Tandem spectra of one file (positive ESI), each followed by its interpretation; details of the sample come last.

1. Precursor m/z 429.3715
- Big peaks (> 30 %): 165.0910 [C10H13O2+]
- Mid-size peaks (10–30 %): 205.1209 [C13H17O2+] 191.1044 [C12H15O2+] 177.0889 [C11H13O2+] 149.0972
- Small peaks (≤ 10 %): 219.1350 175.1084 166.0924 163.1116 [C11H15O+] 109.1029
ID: Composition C29H49O2+; not identified further. Class: Prenol lipids. Confidence 0.98. Observed at 583 s.
Candidates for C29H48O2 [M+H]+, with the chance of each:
  Cc1c(C)c2c(c(C)c1O)CCC(C)(C=CCC(C)CCCC(C)CCCC(C)C)O2, p=26%
  none of these, p=74%

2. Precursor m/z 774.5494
- Big peaks (> 30 %): 385.2755 [C28H35N+•] 184.0725 [C5H15NO4P+]
- Mid-size peaks (10–30 %): 386.2750 355.0732
- Small peaks (≤ 10 %): 390.2721 [C20H41NO4P+] 359.0253 356.0738 299.0663 [C13H16O6P+] 285.0155 185.0766
ID: Composition C45H77NO7P+; not identified further. Confidence 0.99. Observed at 583 s.

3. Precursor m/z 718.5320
- Big peaks (> 30 %): 577.5175 [C37H69O4+] 184.0727 [C5H15NO4P+]
- Mid-size peaks (10–30 %): 578.5213 575.5048 [C37H67O4+]
- Small peaks (≤ 10 %): 576.5174 339.2901 125.1334 95.0845 89.0498
ID: Composition C39H77NO8P+; not identified further. Confidence 1.00. Observed at 590 s.

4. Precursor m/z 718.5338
- Big peaks (> 30 %): 577.5232 184.0734
- Mid-size peaks (10–30 %): 578.5332 575.5056
- Small peaks (≤ 10 %): 576.5144 314.2813 [C22H36N+] 313.2751 265.2511 [C18H33O+] 185.0801 [C9H13O4+] 149.1367
ID: Level 3: PC 31:1 | C39H76NO8P | [M+H]+. Only the total of carbons and double bonds is known. Observed at 591 s.

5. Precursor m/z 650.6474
- Big peaks (> 30 %): 282.2787 [C18H36NO+] 264.2670 [C18H34N+]
- Mid-size peaks (10–30 %): 265.2701 252.2698
- Small peaks (≤ 10 %): 632.6262 292.3042 266.2760
ID: ceramide; Cer 18:1;O2/24:0; C42H83NO3; [M+H]+. Double-bond positions are not determined. Observed at 597 s.

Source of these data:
Sample origin: Homo sapiens
Instrument: maXis
Material: plasma
Project: S aureus infection biomarkers
